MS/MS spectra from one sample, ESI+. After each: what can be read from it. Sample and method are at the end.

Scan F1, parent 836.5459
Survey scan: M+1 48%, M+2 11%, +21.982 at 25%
341.3063 49
651.5352 999 C43H71O4+ loss of C3H8NO6P
652.5367 134
836.5460 62 precursor
Assignment: [M+H]+ of PS 40:6, C46H78NO10P (rule-based lipid annotation). Observed at 451 s. Collision energy 20.

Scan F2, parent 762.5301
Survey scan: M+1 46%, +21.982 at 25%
577.5193 999 C37H69O4+ loss of C3H8NO6P
578.5186 160
Assignment: phosphatidylserine; PS 34:1; C40H76NO10P; [M+H]+. Only the total of carbons and double bonds is known. Observed at 452 s. Collision energy 20.

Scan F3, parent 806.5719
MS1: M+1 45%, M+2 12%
71.0723 31
184.0731 999 C5H15NO4P+
185.0791 61
719.4514 65
806.5697 817 precursor
Assignment: Lipid: PC 38:6 (C46H80NO8P, [M+H]+). Only the total of carbons and double bonds is known. Observed at 454 s. Collision energy 20.

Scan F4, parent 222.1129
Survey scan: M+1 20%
43.0420 65
58.0657 999 C3H8N+ loss of C9H8O3
59.0724 242
60.0811 39
79.0535 71 C6H7+ loss of C6H9NO3
90.0464 172 C7H6+•
91.0527 716
107.0487 262 C7H7O+ loss of C5H9NO2
118.0397 120
119.0500 608 C8H7O+ loss of C4H9NO2
135.0438 888 C8H7O2+ loss of C4H9NO
148.1106 76
163.0388 211 C9H7O3+ loss of C3H9N
178.1215 312 C11H16NO+ loss of CO2
222.1098 119 precursor
Assignment: Composition C12H16NO3+; not identified further. Observed at 454 s. Collision energy 20.

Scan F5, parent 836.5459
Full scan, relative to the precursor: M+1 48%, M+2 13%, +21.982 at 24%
651.5349 999 C43H71O4+ loss of C3H8NO6P
652.5355 122
754.5358 47 C42H77NO8P+ loss of C4H2O2
836.5396 30 precursor
Assignment: phosphatidylserine; PS 40:6; C46H78NO10P; [M+H]+. Only the total of carbons and double bonds is known. Observed at 456 s. Collision energy 20.

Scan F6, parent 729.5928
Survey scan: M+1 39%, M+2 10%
86.0966 45 C5H12N+
184.0731 999 C5H15NO4P+
729.5896 189 precursor
Assignment: sphingomyelin; SM 36:2;O2; C41H81N2O6P; [M+H]+. Only the total of carbons and double bonds is known. Observed at 456 s. Collision energy 20.

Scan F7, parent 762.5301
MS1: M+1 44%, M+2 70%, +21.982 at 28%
577.5187 999 C37H69O4+ loss of C3H8NO6P
578.5215 132
762.5255 34 precursor
Assignment: PS 34:1, C40H76NO10P, [M+H]+; phosphatidylserine by its class-specific fragments. Sum composition; the individual chains are not resolved. Observed at 457 s. Collision energy 20.

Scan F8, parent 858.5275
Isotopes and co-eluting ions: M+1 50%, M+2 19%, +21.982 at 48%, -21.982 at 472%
59.0618 28
83.0844 55
91.0518 17
120.9638 20
133.0844 29
207.9976 270 C3H8NNaO6P+
229.0200 38
406.2692 11
501.2129 21
651.5269 21
673.5153 103
674.5233 18 C39H74NNaO4P+ loss of C7H4O6
674.5469 18 C43H73NNaO3+ loss of C3H5O7P
718.3828 10
754.5267 57
760.5278 32 C44H75NO7P+ loss of C2H3NaO3
771.4861 97
792.5096 13
849.1152 11
856.7852 12
858.5239 999 precursor
Assignment: Ion C46H78NNaO10P+, likely [M+Na]+ of C46H78NO10P; structure open. Observed at 457 s. Collision energy 20.

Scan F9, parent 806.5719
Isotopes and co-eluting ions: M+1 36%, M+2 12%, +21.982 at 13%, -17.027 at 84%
184.0723 999 C5H15NO4P+
185.1436 31
551.2457 59
719.4601 223
806.5672 541 precursor
Assignment: phosphatidylcholine; PC 38:6; C46H80NO8P; [M+H]+. Observed at 458 s. Collision energy 20.

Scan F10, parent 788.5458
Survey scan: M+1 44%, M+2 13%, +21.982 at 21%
265.2508 34
603.5336 999 C39H71O4+ loss of C3H8NO6P
604.5364 126
Assignment: [M+H]+ of PS 36:2, C42H78NO10P (rule-based lipid annotation). Only the total of carbons and double bonds is known. Observed at 458 s. Collision energy 20.

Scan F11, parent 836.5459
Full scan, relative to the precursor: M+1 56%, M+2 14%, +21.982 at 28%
651.5347 999 C43H71O4+ loss of C3H8NO6P
652.5362 141
836.5475 51 precursor
Assignment: Level 3: PS 40:6 | C46H78NO10P | [M+H]+. Observed at 460 s. Collision energy 20.

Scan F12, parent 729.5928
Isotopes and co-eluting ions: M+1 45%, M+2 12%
184.0725 999 C5H15NO4P+
729.5903 113 precursor
Assignment: Fragments are those of a sphingomyelin. Mass fits SM 36:2;O2, C41H81N2O6P, as [M+H]+. Only the total of carbons and double bonds is known. Observed at 460 s. Collision energy 20.

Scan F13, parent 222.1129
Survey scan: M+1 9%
42.0330 76 C2H4N+ loss of C10H12O3
58.0649 999 C3H8N+ loss of C9H8O3
59.0733 176
60.0811 101 C3H10N+ loss of C9H6O3
65.0402 70
89.0382 121 C7H5+ loss of C5H11NO3
90.0462 38
91.0556 151
107.0482 76 C7H7O+ loss of C5H9NO2
118.0431 151
118.9780 32
119.0498 867 C8H7O+ loss of C4H9NO2
124.1131 65
135.0445 743 C8H7O2+ loss of C4H9NO
163.0399 292
178.1217 133 C11H16NO+ loss of CO2
180.1028 48 C10H14NO2+ loss of C2H2O
222.1103 344 precursor
Assignment: Composition C12H16NO3+; not identified further. Observed at 461 s. Collision energy 20.

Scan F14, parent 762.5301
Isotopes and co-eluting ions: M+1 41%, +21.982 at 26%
71.0870 34
577.5187 999 C37H69O4+ loss of C3H8NO6P
578.5208 100
Assignment: PS 34:1, C40H76NO10P, [M+H]+; phosphatidylserine by its class-specific fragments. Sum composition; the individual chains are not resolved. Observed at 461 s. Collision energy 20.

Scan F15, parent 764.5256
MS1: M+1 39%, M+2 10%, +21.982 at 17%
579.5259 43
623.5026 999 C41H67O4+ loss of C2H8NO4P
624.5054 80
764.5211 82 precursor
Assignment: Level 3: PE 38:6 | C43H74NO8P | [M+H]+. Only the total of carbons and double bonds is known. Observed at 464 s. Collision energy 20.

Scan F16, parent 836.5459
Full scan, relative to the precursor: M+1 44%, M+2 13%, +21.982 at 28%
73.0464 30
385.2753 34
651.5345 999 C43H71O4+ loss of C3H8NO6P
652.5394 118
754.5369 45 C42H77NO8P+ loss of C4H2O2
836.5385 42 precursor
Assignment: Level 3: PS 40:6 | C46H78NO10P | [M+H]+. Observed at 464 s. Collision energy 20.

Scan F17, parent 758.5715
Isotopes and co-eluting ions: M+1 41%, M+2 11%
184.0731 999 C5H15NO4P+
758.5687 570 precursor
Assignment: Ion C42H81NO8P+, likely [M+H]+ of C42H80NO8P; structure open. Likely class: Glycerophospholipids. Observed at 465 s. Collision energy 20.

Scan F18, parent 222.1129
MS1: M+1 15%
58.0650 904 C3H8N+ loss of C9H8O3
59.0733 120
79.0533 82 C6H7+ loss of C6H9NO3
89.0364 94
91.0545 469 C7H7+ loss of C5H9NO3
107.0480 109
118.0392 83
119.0496 999 C8H7O+ loss of C4H9NO2
135.0447 731 C8H7O2+ loss of C4H9NO
163.0385 96 C9H7O3+ loss of C3H9N
164.1051 106
178.1211 362
222.1100 143 precursor
Assignment: Composition C12H16NO3+; not identified further. Observed at 465 s. Collision energy 20.

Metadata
Source given for the study: Mesocricetus auratus
Acquired on: Agilent 6545 QTOF
Sample metadata: chromatography: Reversed phase; Agilent InfinityLab Poroshell 120 EC-C18 (100 x 3mm,2.7um); material: Brain
Title: Advanced Lipidomics Using UHPLC-ESI-QTOF-MS/MS Reveals Novel Lipids in Hibernating Syrian Hamsters
